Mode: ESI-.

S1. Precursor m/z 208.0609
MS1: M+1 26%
208.061 100% (precursor), 190.051 3%
180.066 34% (C9H10NO3- (CO lost)), 164.070 17% (C9H10NO2- (CO2 lost))
161.044 4%, 152.070 9% (C8H10NO2- (C2O2 lost))
146.060 28% (C9H8NO- (CH2O3 lost)), 136.075 13% (C8H10NO- (C2O3 lost))
136.039 5% (C7H6NO2- (C3H4O2 lost)), 136.015 2%
134.060 5% (C8H8NO- (C2H2O3 lost)), 108.044 12% (C6H6NO-)
94.937 2%, 85.028 2% (C4H5O2-)
73.028 2% (C3H5O2-), 64.013 2%
59.012 8% (C2H3O2-)
Annotation?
Ion C10H10NO4-, likely [M-H]- of C10H11NO4; structure open. It comes off at 6.1 min. Energy setting: 30.

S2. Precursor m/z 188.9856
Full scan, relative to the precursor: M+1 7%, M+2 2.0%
188.986 85% (precursor), 145.047 10%
144.044 61%, 120.044 8%
110.031 3%, 109.028 100% (C6H5O2- (SO3 lost))
103.038 5%, 79.956 10%
Which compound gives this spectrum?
Ion C6H5O5S-, likely [M-H]- of C6H6O5S; structure open. Class: Organic sulfuric acids and derivatives. It comes off at 6.0 min. Energy setting: 30.
Candidates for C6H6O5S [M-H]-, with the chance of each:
  0.17 Pyrocatechol sulfate, O=S(=O)(O)Oc1ccccc1O
  0.04 resorcinol sulfate, O=S(=O)(O)Oc1cccc(O)c1
  0.79 not listed

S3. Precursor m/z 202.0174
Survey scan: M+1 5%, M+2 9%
202.017 100% (precursor), 182.992 2%
139.111 4%, 116.927 3%
115.021 2%, 112.039 2%
106.979 5% (C2H3O3S- (C5H5NO lost)), 95.889 2%
95.032 4%, 94.028 63% (C5H4NO-)
80.963 5% (HO3S-), 61.917 2%
59.012 2%
Annotation?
Ion C7H8NO4S-, likely [M-H]- of C7H9NO4S; structure open. It comes off at 5.9 min. Energy setting: 30.

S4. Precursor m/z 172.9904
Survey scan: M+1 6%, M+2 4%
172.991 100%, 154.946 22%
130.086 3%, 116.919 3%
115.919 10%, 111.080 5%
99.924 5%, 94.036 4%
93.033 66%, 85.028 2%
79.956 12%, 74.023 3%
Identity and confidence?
Not annotated. It comes off at 6.5 min. Energy setting: 30.

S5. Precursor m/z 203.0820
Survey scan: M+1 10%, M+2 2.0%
203.082 97% (precursor), 186.055 6% (C11H8NO2- (NH3 lost))
160.039 7%, 159.092 30% (C10H11N2- (CO2 lost))
158.117 7%, 142.065 24% (C10H8N- (CH3NO2 lost))
130.086 9%, 117.052 3%
116.049 100% (C8H6N- from *c1c[nH]c2ccccc12), 114.091 2%
74.023 33% (C2H4NO2- glycinate), 72.008 33% (C2H2NO2-)
Annotation?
Putatively Tryptophan (C11H12N2O2, [M-H]-): NC(Cc1c[nH]c2ccccc12)C(=O)O. It comes off at 6.3 min. Energy setting: 30.

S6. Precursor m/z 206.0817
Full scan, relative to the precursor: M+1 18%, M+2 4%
206.082 33% (precursor), 164.071 100% (C9H10NO2- (C2H2O lost))
161.044 31%, 147.044 23% (C9H7O2- (C2H5NO lost))
131.940 3%, 127.094 4%
91.054 3%, 78.957 3%
73.083 3%, 73.028 14% (C3H5O2-)
72.007 2%, 70.028 12% (C3H4NO-)
59.012 5% (C2H3O2-), 58.031 3%
58.028 21% (C2H4NO-)
What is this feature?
Composition C11H12NO3-; not identified further. Class: Carboxylic acids and derivatives. It comes off at 6.5 min. Energy setting: 30.

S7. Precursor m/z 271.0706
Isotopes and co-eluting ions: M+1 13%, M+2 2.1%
225.065 24% (C13H9N2O2- (CH2O2 lost)), 204.085 8%
203.082 100%, 159.092 5%
130.065 2%, 130.015 2%
116.049 4% (C8H6N-), 114.932 3%
72.940 2%, 72.007 3%
What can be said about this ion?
The ion is best explained as C14H11N2O4-. It comes off at 6.3 min. Energy setting: 30.

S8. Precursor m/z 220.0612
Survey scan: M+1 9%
220.061 7% (precursor), 177.075 4%
176.071 57% (C10H10NO2- (CO2 lost)), 148.076 4%
146.060 18% (C9H8NO- (C2H2O3 lost)), 119.049 100% (C8H7O-)
110.859 4%, 110.031 3%
107.906 3%, 100.003 40% (C3H2NO3-)
85.039 9%, 74.023 6% (C2H4NO2-)
59.012 4% (C2H3O2-)
Which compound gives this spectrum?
Composition C11H10NO4-; not identified further. Class: Carboxylic acids and derivatives. It comes off at 5.9 min. Energy setting: 30.

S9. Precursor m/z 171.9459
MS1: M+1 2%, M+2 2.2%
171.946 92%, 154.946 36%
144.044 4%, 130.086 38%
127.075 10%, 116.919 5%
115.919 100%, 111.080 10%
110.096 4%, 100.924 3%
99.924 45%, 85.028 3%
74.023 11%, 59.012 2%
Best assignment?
No annotation. It comes off at 6.1 min. Energy setting: 30.

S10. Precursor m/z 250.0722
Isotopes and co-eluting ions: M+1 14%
250.073 6%, 206.082 100% (C11H12NO3- (CO2 lost))
191.058 33%, 190.050 23% (C10H8NO3- (C2H4O2 lost))
177.055 43% (C10H9O3- (C2H3NO2 lost)), 165.039 10%
163.063 86%, 162.030 8%
149.060 54% (C9H9O2-), 148.051 8%
143.079 5%, 134.036 99%
117.033 6% (C8H5O-), 109.024 5%
100.003 53% (C3H2NO3-), 74.023 10% (C2H4NO2-)
Identity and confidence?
Composition C12H12NO5-; not identified further. Class: Carboxylic acids and derivatives. It comes off at 6.3 min. Energy setting: 30.

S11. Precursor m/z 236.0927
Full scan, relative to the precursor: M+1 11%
236.093 39% (precursor), 164.071 7% (C9H10NO2- (C3H4O2 lost))
147.044 15% (C9H7O2- (C3H7NO2 lost)), 126.952 3%
120.900 10%, 118.902 2%
115.002 3%, 88.039 100% (C3H6NO2-)
88.011 2%, 87.007 44% (C3H3O3-)
61.987 19%
What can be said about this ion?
Composition C12H14NO4-; not identified further. Class: Carboxylic acids and derivatives. It comes off at 6.8 min. Energy setting: 30.

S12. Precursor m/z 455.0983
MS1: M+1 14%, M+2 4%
255.090 12%, 241.073 7%
213.017 11%, 199.001 13%
138.979 2%, 96.968 100% (H2O4P- dihydrogen phosphate)
78.957 36% (O3P- metaphosphate)
What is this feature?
Neutral formula C17H21N4O9P ([M-H]-); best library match flavin mononucleotide, SMILES Cc1cc2nc3c(=O)[nH]c(=O)nc-3n(CC(O)C(O)C(O)COP(=O)(O)O)c2cc1C. Regioisomers cannot be ruled out by MS2. Compound class: Nucleosides, nucleotides, and analogues / Flavin nucleotides. It comes off at 6.6 min. Energy setting: 30.

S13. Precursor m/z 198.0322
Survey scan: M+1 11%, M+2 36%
198.032 34% (precursor), 182.009 5%
181.005 100% (C9H6ClO2- (NH3 lost)), 162.055 10% (C9H8NO2- (HCl lost))
151.060 3%, 137.015 15% (C8H6Cl- (CH3NO2 lost))
125.015 28% (C7H6Cl- (C2H3NO2 lost)), 118.065 2%
116.049 5% (C8H6N- (CH3ClO2 lost)), 72.008 41% (C2H2NO2-)
What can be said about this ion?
Composition C9H9ClNO2-; not identified further. Class: Carboxylic acids and derivatives. It comes off at 6.4 min. Energy setting: 30.

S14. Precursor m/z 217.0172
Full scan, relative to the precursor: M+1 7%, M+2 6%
217.017 100% (precursor), 181.143 2%
174.058 15%, 161.021 3%
146.081 4%, 138.063 3%
137.060 67% (C8H9O2- (SO3 lost)), 137.023 9% (C7H5O3- (CH4O2S lost))
136.111 3%, 126.054 4%
90.098 2%, 88.039 5%
87.947 3%, 80.963 6% (HO3S-)
79.956 14%, 71.012 2%
Identity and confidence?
Ion C8H9O5S-, likely [M-H]- of C8H10O5S; structure open. Class: Organic sulfuric acids and derivatives. It comes off at 6.1 min. Energy setting: 30.
Candidates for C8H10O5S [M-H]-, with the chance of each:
  0.12 2-methoxy-4-methylphenol sulfate, COc1cc(C)ccc1OS(=O)(=O)O
  0.10 (5-ethyl-2-hydroxyphenyl)oxidanesulfonic acid, CCc1ccc(O)c(OS(=O)(=O)O)c1
  0.04 Tyrosol 4-sulfate, O=S(=O)(O)Oc1ccc(CCO)cc1
  0.03 (4-ethyl-2-hydroxyphenyl) hydrogen sulfate, CCc1ccc(OS(=O)(=O)O)c(O)c1 (in silico)
  0.71 not listed

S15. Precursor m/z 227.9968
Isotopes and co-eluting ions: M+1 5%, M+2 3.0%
227.997 59% (precursor), 183.138 4%
181.072 4%, 158.977 2%
149.044 2%, 148.039 100% (C8H6NO2- (SO3 lost))
89.023 3%, 74.023 3%
Best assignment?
Ion C8H6NO5S-, likely [M-H]- of C8H7NO5S; structure open. It comes off at 6.5 min. Energy setting: 30.
Candidates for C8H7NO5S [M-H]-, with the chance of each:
  0.07 (5-hydroxy-1H-indol-6-yl) hydrogen sulfate, O=S(=O)(O)Oc1cc2[nH]ccc2cc1O
  0.04 5,6-dihydroxyindole-1-sulfonic acid, O=S(=O)(O)n1ccc2cc(O)c(O)cc21
  0.03 N#CCc1ccc(O)c(OS(=O)(=O)O)c1 (in silico)
  0.86 not listed

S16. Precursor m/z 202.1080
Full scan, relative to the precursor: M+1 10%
202.108 100% (precursor), 194.931 2%
158.118 26% (C8H16NO2- (CO2 lost)), 130.086 15% (C6H12NO2- (C3H4O2 lost))
116.927 5%, 116.049 3% (C8H6N- (CH10O4 lost))
73.047 2%, 59.012 4% (C2H3O2-)
What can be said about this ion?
Ion C9H16NO4-, likely [M-H]- of C9H17NO4; structure open. Class: Carboxylic acids and derivatives. It comes off at 6.2 min. Energy setting: 30.

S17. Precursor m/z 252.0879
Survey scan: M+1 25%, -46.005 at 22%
252.087 14% (precursor), 208.097 3%
193.074 13%, 177.055 3%
135.044 2%, 74.023 100% (C2H4NO2-)
Best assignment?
Composition C12H14NO5-; not identified further. It comes off at 6.0 min. Energy setting: 30.

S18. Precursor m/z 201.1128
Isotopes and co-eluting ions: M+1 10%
201.112 100% (precursor), 183.102 9% (C10H15O3- (H2O lost))
139.112 70% (C9H15O- (CH2O3 lost)), 113.059 8% (C6H9O2- (C4H8O2 lost))
87.043 31% (C4H7O2-), 71.050 6% (C4H7O-)
59.012 9% (C2H3O2-)
What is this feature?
Ion C10H17O4-, likely [M-H]- of C10H18O4; structure open. Class: Fatty Acyls. It comes off at 6.0 min. Energy setting: 30.
Candidates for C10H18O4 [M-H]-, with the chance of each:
  0.26 Sebacic acid, O=C(O)CCCCCCCCC(=O)O
  0.05 2,2,5,5-tetramethylhexanedioic acid, CC(C)(CCC(C)(C)C(=O)O)C(=O)O
  0.04 5-ethyl-2,2-dimethylhexanedioic acid, CCC(CCC(C)(C)C(=O)O)C(=O)O
  0.04 2,2-dimethyl-4-propan-2-ylpentanedioic acid, CC(C)C(CC(C)(C)C(=O)O)C(=O)O
  0.04 2-ethyl-3-methylheptanedioic acid, CCC(C(=O)O)C(C)CCCC(=O)O
  0.57 not listed

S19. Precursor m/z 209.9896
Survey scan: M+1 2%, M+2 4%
209.990 100% (precursor), 153.054 3%
133.990 14% (C3H4NO3S- (C2H4OS lost)), 128.016 6% (C5H6NOS- (H2O3S lost))
125.993 3%, 124.039 4%
87.007 3%, 80.964 94% (HO3S-)
Identity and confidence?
Ion C5H8NO4S2-, likely [M-H]- of C5H9NO4S2; structure open. It comes off at 6.2 min. Energy setting: 30.

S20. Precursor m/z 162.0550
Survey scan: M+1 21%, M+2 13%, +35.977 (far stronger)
162.055 100% (precursor), 134.023 2% (C7H4NO2- (C2H4 lost))
132.980 2%, 131.034 3%
119.049 3% (C8H7O- (HNCO lost)), 118.991 12%
118.065 13% (C8H8N- (CO2 lost)), 118.040 1%
118.028 5% (C7H4NO- (C2H4O lost)), 116.049 18% (C8H6N- (CH2O2 lost))
113.023 6%, 101.028 1%
101.023 10%, 99.043 2%
89.023 3%, 85.028 11% (C4H5O2- (C5H3N lost))
83.012 2% (C4H3O2- (C5H5N lost)), 79.105 1%
74.031 3%, 73.028 18% (C3H5O2- (C6H3N lost))
72.991 2%, 71.012 6% (C3H3O2- (C6H5N lost))
59.012 14% (C2H3O2-), 57.033 2% (C3H5O-)
55.017 1% (C3H3O-)
Annotation?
Formula only (level 4): ion C9H8NO2-; adduct uncertain. It comes off at 6.5 min. Energy setting: 30.

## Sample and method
Organism: Mus musculus
Acquired on: Thermo Q Exactive Orbitrap
Strain: C57BL/6
Material: kidney
Time: day 21 after surgery
Treatment: unilateral ischemia-reperfusion (UIR)
Method: negative mode
This injection: surgery: UIR
Data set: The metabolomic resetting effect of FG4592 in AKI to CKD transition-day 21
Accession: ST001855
